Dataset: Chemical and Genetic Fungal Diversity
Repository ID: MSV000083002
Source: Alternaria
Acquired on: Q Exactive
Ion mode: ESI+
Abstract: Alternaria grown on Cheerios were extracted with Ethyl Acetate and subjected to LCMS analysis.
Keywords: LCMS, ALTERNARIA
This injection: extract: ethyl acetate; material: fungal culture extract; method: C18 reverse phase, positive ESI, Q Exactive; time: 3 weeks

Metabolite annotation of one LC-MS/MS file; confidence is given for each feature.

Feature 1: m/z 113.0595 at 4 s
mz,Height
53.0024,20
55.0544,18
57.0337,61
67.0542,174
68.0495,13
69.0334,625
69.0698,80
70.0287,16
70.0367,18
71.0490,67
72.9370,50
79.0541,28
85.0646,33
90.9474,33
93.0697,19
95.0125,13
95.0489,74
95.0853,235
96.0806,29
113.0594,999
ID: Composition C6H9O2+; not identified further. Estimated probability 1.00.
Candidates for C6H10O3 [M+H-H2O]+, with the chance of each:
- (Hydroxyethyl)methacrylate, C=C(C)C(=O)OCCO 0.14
- not listed 0.86
Fragment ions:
- 57.0337 C3H5O+ (loss of C3H4O)
- 67.0542 C5H7+ (loss of CH2O2)
- 69.0334 C4H5O+ (loss of C2H4O)
- 69.0698 C5H9+ (loss of CO2)
- 71.0490 C4H7O+ (loss of C2H2O)
- 85.0646 C5H9O+ (loss of CO)
- 95.0489 C6H7O+ (loss of H2O)
- 113.0594 precursor

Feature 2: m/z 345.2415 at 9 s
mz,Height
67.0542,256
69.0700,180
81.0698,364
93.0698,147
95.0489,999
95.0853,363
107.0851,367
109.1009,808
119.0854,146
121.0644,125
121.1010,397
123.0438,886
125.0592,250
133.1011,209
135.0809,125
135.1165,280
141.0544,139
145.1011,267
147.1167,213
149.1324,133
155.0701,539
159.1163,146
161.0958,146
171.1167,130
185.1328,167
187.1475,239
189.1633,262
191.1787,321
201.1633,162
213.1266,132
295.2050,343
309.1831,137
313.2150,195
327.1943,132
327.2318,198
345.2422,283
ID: Composition C22H33O3+; not identified further. Class: Prenol lipids. Estimated probability 1.00.
Fragment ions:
- 67.0542 C5H7+
- 69.0700 C5H9+
- 81.0698 C6H9+
- 93.0698 C7H9+
- 95.0489 C6H7O+
- 95.0853 C7H11+
- 107.0851 C8H11+
- 109.1009 C8H13+
- 119.0854 C9H11+
- 121.0644 C8H9O+
- 123.0438 C7H7O2+
- 125.0592 C7H9O2+
- 133.1011 C10H13+
- 135.0809 C9H11O+
- 135.1165 C10H15+
- 141.0544 C7H9O3+
- 145.1011 C11H13+
- 147.1167 C11H15+ (loss of C11H18O3)
- 149.1324 C11H17+ (loss of C11H16O3)
- 155.0701 C8H11O3+ (loss of C14H22)
- 159.1163 C12H15+ (loss of C10H18O3)
- 161.0958 C11H13O+ (loss of C11H20O2)
- 171.1167 C13H15+ (loss of C9H18O3)
- 185.1328 C14H17+ (loss of C8H16O3)
- 187.1475 C14H19+ (loss of C8H14O3)
- 189.1633 C14H21+ (loss of C8H12O3)
- 191.1787 C14H23+ (loss of C8H10O3)
- 201.1633 C15H21+ (loss of C7H12O3)
- 213.1266 C15H17O+ (loss of C7H16O2)
- 295.2050 C21H27O+ (loss of CH6O2)
- 313.2150 C21H29O2+ (loss of CH4O)
- 327.2318 C22H31O2+ (loss of H2O)
- 345.2422 precursor

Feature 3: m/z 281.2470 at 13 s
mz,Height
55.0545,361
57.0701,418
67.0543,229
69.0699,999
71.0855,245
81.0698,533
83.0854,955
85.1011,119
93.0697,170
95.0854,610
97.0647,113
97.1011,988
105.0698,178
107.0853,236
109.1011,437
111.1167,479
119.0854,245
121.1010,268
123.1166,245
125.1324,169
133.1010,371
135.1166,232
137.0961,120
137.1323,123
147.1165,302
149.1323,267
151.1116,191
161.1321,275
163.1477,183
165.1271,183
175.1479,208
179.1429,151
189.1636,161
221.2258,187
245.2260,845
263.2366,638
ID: Composition C18H33O2+; not identified further. Class: Fatty Acyls. Estimated probability 1.00.
Fragment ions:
- 55.0545 C4H7+
- 57.0701 C4H9+
- 67.0543 C5H7+
- 69.0699 C5H9+
- 71.0855 C5H11+
- 81.0698 C6H9+
- 83.0854 C6H11+ (loss of C12H22O2)
- 85.1011 C6H13+ (loss of C12H20O2)
- 93.0697 C7H9+ (loss of C11H24O2)
- 95.0854 C7H11+ (loss of C11H22O2)
- 97.0647 C6H9O+ (loss of C12H24O)
- 97.1011 C7H13+ (loss of C11H20O2)
- 105.0698 C8H9+ (loss of C10H24O2)
- 107.0853 C8H11+ (loss of C10H22O2)
- 109.1011 C8H13+ (loss of C10H20O2)
- 111.1167 C8H15+ (loss of C10H18O2)
- 119.0854 C9H11+ (loss of C9H22O2)
- 123.1166 C9H15+ (loss of C9H18O2)
- 125.1324 C9H17+ (loss of C9H16O2)
- 133.1010 C10H13+ (loss of C8H20O2)
- 135.1166 C10H15+ (loss of C8H18O2)
- 137.0961 C9H13O+ (loss of C9H20O)
- 137.1323 C10H17+ (loss of C8H16O2)
- 147.1165 C11H15+ (loss of C7H18O2)
- 149.1323 C11H17+ (loss of C7H16O2)
- 151.1116 C10H15O+ (loss of C8H18O)
- 163.1477 C12H19+ (loss of C6H14O2)
- 165.1271 C11H17O+ (loss of C7H16O)
- 179.1429 C12H19O+ (loss of C6H14O)
- 221.2258 C16H29+ (loss of C2H4O2)
- 245.2260 C18H29+ (loss of 2 H2O)
- 263.2366 C18H31O+ (loss of H2O)

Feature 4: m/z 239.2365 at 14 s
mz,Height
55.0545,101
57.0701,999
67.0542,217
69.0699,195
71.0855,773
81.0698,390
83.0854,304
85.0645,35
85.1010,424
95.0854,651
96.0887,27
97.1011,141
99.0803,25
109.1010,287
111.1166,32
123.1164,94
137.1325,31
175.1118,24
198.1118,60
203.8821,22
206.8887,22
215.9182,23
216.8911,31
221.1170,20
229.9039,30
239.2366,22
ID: Composition C16H31O+; not identified further. Estimated probability 1.00.
Fragment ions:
- 55.0545 C4H7+ (loss of C12H24O)
- 57.0701 C4H9+ (loss of C12H22O)
- 67.0542 C5H7+ (loss of C11H24O)
- 69.0699 C5H9+ (loss of C11H22O)
- 71.0855 C5H11+ (loss of C11H20O)
- 81.0698 C6H9+ (loss of C10H22O)
- 83.0854 C6H11+ (loss of C10H20O)
- 85.1010 C6H13+ (loss of C10H18O)
- 95.0854 C7H11+ (loss of C9H20O)
- 97.1011 C7H13+ (loss of C9H18O)
- 109.1010 C8H13+ (loss of C8H18O)
- 123.1164 C9H15+ (loss of C7H16O)
- 239.2366 precursor

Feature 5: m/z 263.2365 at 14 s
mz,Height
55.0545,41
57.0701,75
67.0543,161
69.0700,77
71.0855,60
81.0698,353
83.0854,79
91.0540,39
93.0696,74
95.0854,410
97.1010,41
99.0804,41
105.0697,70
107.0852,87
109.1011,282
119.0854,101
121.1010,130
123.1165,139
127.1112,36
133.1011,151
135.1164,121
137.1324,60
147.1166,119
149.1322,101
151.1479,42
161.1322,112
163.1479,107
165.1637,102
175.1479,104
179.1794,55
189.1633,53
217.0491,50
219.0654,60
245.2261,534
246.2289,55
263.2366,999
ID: Composition C18H31O+; not identified further. Class: Fatty Acyls. Estimated probability 1.00.
Fragment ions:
- 55.0545 C4H7+
- 57.0701 C4H9+
- 67.0543 C5H7+ (loss of C13H24O)
- 69.0700 C5H9+ (loss of C13H22O)
- 71.0855 C5H11+ (loss of C13H20O)
- 81.0698 C6H9+ (loss of C12H22O)
- 83.0854 C6H11+ (loss of C12H20O)
- 91.0540 C7H7+ (loss of C11H24O)
- 93.0696 C7H9+ (loss of C11H22O)
- 95.0854 C7H11+ (loss of C11H20O)
- 97.1010 C7H13+ (loss of C11H18O)
- 99.0804 C6H11O+ (loss of C12H20)
- 105.0697 C8H9+ (loss of C10H22O)
- 107.0852 C8H11+ (loss of C10H20O)
- 109.1011 C8H13+ (loss of C10H18O)
- 119.0854 C9H11+ (loss of C9H20O)
- 123.1165 C9H15+ (loss of C9H16O)
- 127.1112 C8H15O+ (loss of C10H16)
- 133.1011 C10H13+ (loss of C8H18O)
- 135.1164 C10H15+ (loss of C8H16O)
- 137.1324 C10H17+ (loss of C8H14O)
- 147.1166 C11H15+ (loss of C7H16O)
- 149.1322 C11H17+ (loss of C7H14O)
- 151.1479 C11H19+ (loss of C7H12O)
- 161.1322 C12H17+ (loss of C6H14O)
- 163.1479 C12H19+ (loss of C6H12O)
- 165.1637 C12H21+ (loss of C6H10O)
- 175.1479 C13H19+ (loss of C5H12O)
- 179.1794 C13H23+ (loss of C5H8O)
- 189.1633 C14H21+ (loss of C4H10O)
- 245.2261 C18H29+ (loss of H2O)
- 263.2366 precursor

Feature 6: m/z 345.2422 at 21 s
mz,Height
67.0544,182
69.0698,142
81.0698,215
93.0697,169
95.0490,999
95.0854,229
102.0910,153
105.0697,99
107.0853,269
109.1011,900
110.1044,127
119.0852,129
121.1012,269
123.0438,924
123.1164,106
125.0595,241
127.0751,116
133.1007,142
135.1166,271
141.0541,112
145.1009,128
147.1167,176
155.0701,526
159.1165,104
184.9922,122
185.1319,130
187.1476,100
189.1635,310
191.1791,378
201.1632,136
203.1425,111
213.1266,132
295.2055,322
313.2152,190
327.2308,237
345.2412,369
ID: Composition C22H33O3+; not identified further. Class: Prenol lipids. Estimated probability 1.00.
Fragment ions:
- 67.0544 C5H7+
- 69.0698 C5H9+
- 81.0698 C6H9+
- 93.0697 C7H9+
- 95.0490 C6H7O+
- 95.0854 C7H11+
- 105.0697 C8H9+
- 107.0853 C8H11+
- 109.1011 C8H13+
- 119.0852 C9H11+
- 123.0438 C7H7O2+
- 123.1164 C9H15+
- 125.0595 C7H9O2+
- 127.0751 C7H11O2+
- 133.1007 C10H13+
- 135.1166 C10H15+
- 141.0541 C7H9O3+
- 145.1009 C11H13+
- 147.1167 C11H15+ (loss of C11H18O3)
- 155.0701 C8H11O3+ (loss of C14H22)
- 159.1165 C12H15+ (loss of C10H18O3)
- 185.1319 C14H17+ (loss of C8H16O3)
- 187.1476 C14H19+ (loss of C8H14O3)
- 189.1635 C14H21+ (loss of C8H12O3)
- 191.1791 C14H23+ (loss of C8H10O3)
- 201.1632 C15H21+ (loss of C7H12O3)
- 203.1425 C14H19O+ (loss of C8H14O2)
- 213.1266 C15H17O+ (loss of C7H16O2)
- 295.2055 C21H27O+ (loss of CH6O2)
- 313.2152 C21H29O2+ (loss of CH4O)
- 327.2308 C22H31O2+ (loss of H2O)
- 345.2412 precursor

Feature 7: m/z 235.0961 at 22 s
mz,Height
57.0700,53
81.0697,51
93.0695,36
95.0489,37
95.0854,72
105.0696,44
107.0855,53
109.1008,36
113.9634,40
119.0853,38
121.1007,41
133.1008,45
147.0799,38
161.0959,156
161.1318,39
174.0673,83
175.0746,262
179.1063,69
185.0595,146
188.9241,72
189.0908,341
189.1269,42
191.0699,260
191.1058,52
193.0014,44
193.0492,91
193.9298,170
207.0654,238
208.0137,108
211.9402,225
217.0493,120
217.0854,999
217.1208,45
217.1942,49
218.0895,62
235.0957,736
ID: Likely formula C13H14O4 ([M+H]+, ion C13H15O4+). Estimated probability 0.81.
Fragment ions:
- 57.0700 C4H9+ (loss of C9H6O4)
- 81.0697 C6H9+ (loss of C7H6O4)
- 95.0854 C7H11+ (loss of C6H4O4)
- 105.0696 C8H9+ (loss of C5H6O4)
- 107.0855 C8H11+ (loss of C5H4O4)
- 133.1008 C10H13+ (loss of C3H2O4)
- 161.0959 C11H13O+ (loss of C2H2O3)
- 175.0746 C11H11O2+ (loss of C2H4O2)
- 179.1063 C11H15O2+ (loss of C2O2)
- 185.0595 C12H9O2+ (loss of CH6O2)
- 189.0908 C12H13O2+ (loss of CH2O2)
- 191.0699 C11H11O3+ (loss of C2H4O)
- 191.1058 C12H15O2+ (loss of CO2)
- 193.0492 C10H9O4+ (loss of C3H6)
- 207.0654 C11H11O4+ (loss of C2H4)
- 217.0854 C13H13O3+ (loss of H2O)
- 235.0957 precursor

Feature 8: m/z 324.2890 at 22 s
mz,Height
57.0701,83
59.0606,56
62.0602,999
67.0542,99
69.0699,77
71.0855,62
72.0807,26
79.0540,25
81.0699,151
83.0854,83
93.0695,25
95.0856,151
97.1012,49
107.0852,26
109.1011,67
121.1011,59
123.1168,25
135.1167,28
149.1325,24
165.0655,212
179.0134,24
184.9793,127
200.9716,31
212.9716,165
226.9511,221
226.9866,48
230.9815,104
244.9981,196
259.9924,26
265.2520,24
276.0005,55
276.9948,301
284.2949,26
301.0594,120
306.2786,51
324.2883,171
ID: Fragments are those of a N-acylethanolamine. Mass fits NAE 18:2, C20H37NO2, as [M+H]+. The chain is known only by its carbons and double bonds.
Fragment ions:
- 57.0701 C4H9+
- 62.0602 C2H8NO+
- 67.0542 C5H7+
- 69.0699 C5H9+
- 71.0855 C5H11+
- 81.0699 C6H9+
- 83.0854 C6H11+
- 95.0856 C7H11+
- 97.1012 C7H13+
- 109.1011 C8H13+
- 306.2786 C20H36NO+ (loss of H2O)
- 324.2883 precursor

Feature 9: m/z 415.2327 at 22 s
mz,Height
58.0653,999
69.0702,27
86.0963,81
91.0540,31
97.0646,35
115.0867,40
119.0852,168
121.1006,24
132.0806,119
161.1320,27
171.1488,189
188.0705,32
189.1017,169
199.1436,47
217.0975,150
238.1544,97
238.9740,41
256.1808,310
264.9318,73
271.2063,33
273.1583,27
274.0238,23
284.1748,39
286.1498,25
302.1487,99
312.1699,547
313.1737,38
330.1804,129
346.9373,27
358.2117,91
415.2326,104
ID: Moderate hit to Tentoxin, CC(C)CC1NC(=O)C(C)N(C)C(=O)CNC(=O)C(=Cc2ccccc2)N(C)C1=O; C22H30N4O4 as [M+H]+. The formula is firmer than the structure. Compound class: Organic acids and derivatives > Carboxylic acids and derivatives.
Fragment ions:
- 58.0653 C3H8N+
- 69.0702 C5H9+
- 86.0963 C5H12N+
- 91.0540 C7H7+
- 115.0867 C5H11N2O+
- 132.0806 C9H10N+
- 171.1488 C9H19N2O+
- 188.0705 C11H10NO2+
- 189.1017 C11H13N2O+
- 199.1436 C10H19N2O2+
- 217.0975 C12H13N2O2+ (loss of C10H18N2O2)
- 238.1544 C12H20N3O2+ (loss of C10H11NO2)
- 256.1808 C16H22N3+ (loss of C6H9NO4)
- 273.1583 C16H21N2O2+ (loss of C6H10N2O2)
- 284.1748 C17H22N3O+ (loss of C5H9NO3)
- 312.1699 C18H22N3O2+ (loss of C4H9NO2)
- 330.1804 C18H24N3O3+ (loss of C4H7NO)
- 358.2117 C20H28N3O3+ (loss of C2H3NO)
- 415.2326 precursor

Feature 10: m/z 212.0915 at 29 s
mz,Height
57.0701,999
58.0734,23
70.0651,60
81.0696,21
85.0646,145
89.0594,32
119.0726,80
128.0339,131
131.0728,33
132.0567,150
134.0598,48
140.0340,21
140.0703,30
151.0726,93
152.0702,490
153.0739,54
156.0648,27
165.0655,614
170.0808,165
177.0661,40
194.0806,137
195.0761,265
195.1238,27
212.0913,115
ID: Composition C10H14NO4+; not identified further. Estimated probability 0.99.
Fragment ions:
- 57.0701 C4H9+ (loss of C6H5NO4)
- 70.0651 C4H8N+ (loss of C6H6O4)
- 85.0646 C5H9O+ (loss of C5H5NO3)
- 128.0339 C5H6NO3+ (loss of C5H8O)
- 132.0567 C9H8O+•
- 152.0702 C8H10NO2+ (loss of C2H4O2)
- 170.0808 C8H12NO3+ (loss of C2H2O)
- 194.0806 C10H12NO3+ (loss of H2O)
- 212.0913 precursor

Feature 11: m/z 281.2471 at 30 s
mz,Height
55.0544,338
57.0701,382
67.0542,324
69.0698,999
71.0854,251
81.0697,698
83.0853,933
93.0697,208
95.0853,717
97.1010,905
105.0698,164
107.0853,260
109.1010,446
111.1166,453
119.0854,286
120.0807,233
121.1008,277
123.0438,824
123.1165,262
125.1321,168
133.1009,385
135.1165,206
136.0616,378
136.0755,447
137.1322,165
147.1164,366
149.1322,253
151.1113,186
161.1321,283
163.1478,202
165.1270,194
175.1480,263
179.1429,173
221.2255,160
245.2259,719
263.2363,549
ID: Not annotated.

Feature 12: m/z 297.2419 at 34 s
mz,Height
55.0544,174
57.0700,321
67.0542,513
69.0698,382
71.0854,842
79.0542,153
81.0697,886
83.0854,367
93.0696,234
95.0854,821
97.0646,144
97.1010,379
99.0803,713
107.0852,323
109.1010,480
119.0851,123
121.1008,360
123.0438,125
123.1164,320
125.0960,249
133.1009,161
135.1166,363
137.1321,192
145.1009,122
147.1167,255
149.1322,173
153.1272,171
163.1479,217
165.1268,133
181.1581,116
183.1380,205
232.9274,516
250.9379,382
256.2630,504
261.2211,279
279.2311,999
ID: Composition C18H33O3+; not identified further. Estimated probability 1.00.
Fragment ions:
- 55.0544 C4H7+
- 57.0700 C4H9+
- 67.0542 C5H7+
- 69.0698 C5H9+
- 71.0854 C5H11+
- 79.0542 C6H7+
- 81.0697 C6H9+
- 83.0854 C6H11+
- 93.0696 C7H9+
- 95.0854 C7H11+
- 97.0646 C6H9O+
- 97.1010 C7H13+
- 99.0803 C6H11O+ (loss of C12H22O2)
- 107.0852 C8H11+ (loss of C10H22O3)
- 109.1010 C8H13+ (loss of C10H20O3)
- 119.0851 C9H11+ (loss of C9H22O3)
- 123.0438 C7H7O2+ (loss of C11H26O)
- 123.1164 C9H15+ (loss of C9H18O3)
- 125.0960 C8H13O+ (loss of C10H20O2)
- 133.1009 C10H13+ (loss of C8H20O3)
- 135.1166 C10H15+ (loss of C8H18O3)
- 137.1321 C10H17+ (loss of C8H16O3)
- 145.1009 C11H13+ (loss of C7H20O3)
- 147.1167 C11H15+ (loss of C7H18O3)
- 149.1322 C11H17+ (loss of C7H16O3)
- 153.1272 C10H17O+ (loss of C8H16O2)
- 163.1479 C12H19+ (loss of C6H14O3)
- 165.1268 C11H17O+ (loss of C7H16O2)
- 181.1581 C12H21O+ (loss of C6H12O2)
- 183.1380 C11H19O2+ (loss of C7H14O)
- 261.2211 C18H29O+ (loss of 2 H2O)
- 279.2311 C18H31O2+ (loss of H2O)

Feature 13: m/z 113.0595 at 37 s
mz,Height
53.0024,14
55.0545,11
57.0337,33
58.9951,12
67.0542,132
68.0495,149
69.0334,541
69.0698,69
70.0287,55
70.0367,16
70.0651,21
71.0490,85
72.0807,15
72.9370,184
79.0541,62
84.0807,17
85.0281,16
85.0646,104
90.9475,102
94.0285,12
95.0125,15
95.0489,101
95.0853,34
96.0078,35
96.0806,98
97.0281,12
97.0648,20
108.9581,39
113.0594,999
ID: Composition C6H9O2+; not identified further. Estimated probability 1.00.
Candidates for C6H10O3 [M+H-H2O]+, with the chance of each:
- (Hydroxyethyl)methacrylate, C=C(C)C(=O)OCCO 0.14
- not listed 0.86
Fragment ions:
- 57.0337 C3H5O+ (loss of C3H4O)
- 67.0542 C5H7+ (loss of CH2O2)
- 69.0334 C4H5O+ (loss of C2H4O)
- 69.0698 C5H9+ (loss of CO2)
- 71.0490 C4H7O+ (loss of C2H2O)
- 85.0646 C5H9O+ (loss of CO)
- 95.0489 C6H7O+ (loss of H2O)
- 113.0594 precursor

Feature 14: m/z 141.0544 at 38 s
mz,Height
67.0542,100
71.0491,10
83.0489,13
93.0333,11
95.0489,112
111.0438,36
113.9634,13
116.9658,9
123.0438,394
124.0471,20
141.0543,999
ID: Composition C7H9O3+; not identified further. Estimated probability 1.00.
Fragment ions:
- 67.0542 C5H7+ (loss of C2H2O3)
- 95.0489 C6H7O+ (loss of CH2O2)
- 111.0438 C6H7O2+ (loss of CH2O)
- 123.0438 C7H7O2+ (loss of H2O)
- 141.0543 precursor

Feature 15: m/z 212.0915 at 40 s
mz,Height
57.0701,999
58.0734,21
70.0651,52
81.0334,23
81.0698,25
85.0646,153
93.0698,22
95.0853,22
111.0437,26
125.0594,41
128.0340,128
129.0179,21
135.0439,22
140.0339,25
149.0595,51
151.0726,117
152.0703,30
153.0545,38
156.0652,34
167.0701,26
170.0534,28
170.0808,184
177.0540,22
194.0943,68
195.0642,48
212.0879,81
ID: Composition C10H14NO4+; not identified further. Estimated probability 1.00.
Fragment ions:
- 57.0701 C4H9+ (loss of C6H5NO4)
- 70.0651 C4H8N+ (loss of C6H6O4)
- 85.0646 C5H9O+ (loss of C5H5NO3)
- 125.0594 C7H9O2+ (loss of C3H5NO2)
- 128.0340 C5H6NO3+ (loss of C5H8O)
- 149.0595 C9H9O2+ (loss of CH5NO2)
- 170.0808 C8H12NO3+ (loss of C2H2O)
- 195.0642 C10H11O4+ (loss of NH3)

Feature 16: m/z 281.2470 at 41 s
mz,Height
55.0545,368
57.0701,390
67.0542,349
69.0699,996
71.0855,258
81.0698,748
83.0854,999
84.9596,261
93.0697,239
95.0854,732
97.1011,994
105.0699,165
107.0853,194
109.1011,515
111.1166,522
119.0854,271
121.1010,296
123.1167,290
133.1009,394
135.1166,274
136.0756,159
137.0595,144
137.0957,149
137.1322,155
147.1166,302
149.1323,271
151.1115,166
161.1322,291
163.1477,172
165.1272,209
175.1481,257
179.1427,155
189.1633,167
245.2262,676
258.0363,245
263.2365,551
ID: Composition C18H33O2+; not identified further. Estimated probability 1.00.
Fragment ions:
- 55.0545 C4H7+
- 57.0701 C4H9+
- 67.0542 C5H7+
- 69.0699 C5H9+
- 71.0855 C5H11+
- 81.0698 C6H9+
- 83.0854 C6H11+ (loss of C12H22O2)
- 93.0697 C7H9+ (loss of C11H24O2)
- 95.0854 C7H11+ (loss of C11H22O2)
- 97.1011 C7H13+ (loss of C11H20O2)
- 105.0699 C8H9+ (loss of C10H24O2)
- 107.0853 C8H11+ (loss of C10H22O2)
- 109.1011 C8H13+ (loss of C10H20O2)
- 111.1166 C8H15+ (loss of C10H18O2)
- 119.0854 C9H11+ (loss of C9H22O2)
- 123.1167 C9H15+ (loss of C9H18O2)
- 133.1009 C10H13+ (loss of C8H20O2)
- 135.1166 C10H15+ (loss of C8H18O2)
- 137.0957 C9H13O+ (loss of C9H20O)
- 137.1322 C10H17+ (loss of C8H16O2)
- 147.1166 C11H15+ (loss of C7H18O2)
- 149.1323 C11H17+ (loss of C7H16O2)
- 151.1115 C10H15O+ (loss of C8H18O)
- 163.1477 C12H19+ (loss of C6H14O2)
- 165.1272 C11H17O+ (loss of C7H16O)
- 179.1427 C12H19O+ (loss of C6H14O)
- 245.2262 C18H29+ (loss of 2 H2O)
- 263.2365 C18H31O+ (loss of H2O)

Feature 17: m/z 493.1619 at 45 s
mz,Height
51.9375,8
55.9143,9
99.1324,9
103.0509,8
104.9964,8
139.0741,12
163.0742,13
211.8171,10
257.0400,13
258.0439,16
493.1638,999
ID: Unassigned.

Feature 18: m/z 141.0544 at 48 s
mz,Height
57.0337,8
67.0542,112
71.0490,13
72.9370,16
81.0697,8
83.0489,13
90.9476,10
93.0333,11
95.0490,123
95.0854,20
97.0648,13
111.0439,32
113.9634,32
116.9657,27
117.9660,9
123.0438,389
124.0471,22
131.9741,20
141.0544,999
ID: Composition C7H9O3+; not identified further. Estimated probability 1.00.
Fragment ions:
- 67.0542 C5H7+ (loss of C2H2O3)
- 95.0490 C6H7O+ (loss of CH2O2)
- 111.0439 C6H7O2+ (loss of CH2O)
- 123.0438 C7H7O2+ (loss of H2O)
- 141.0544 precursor
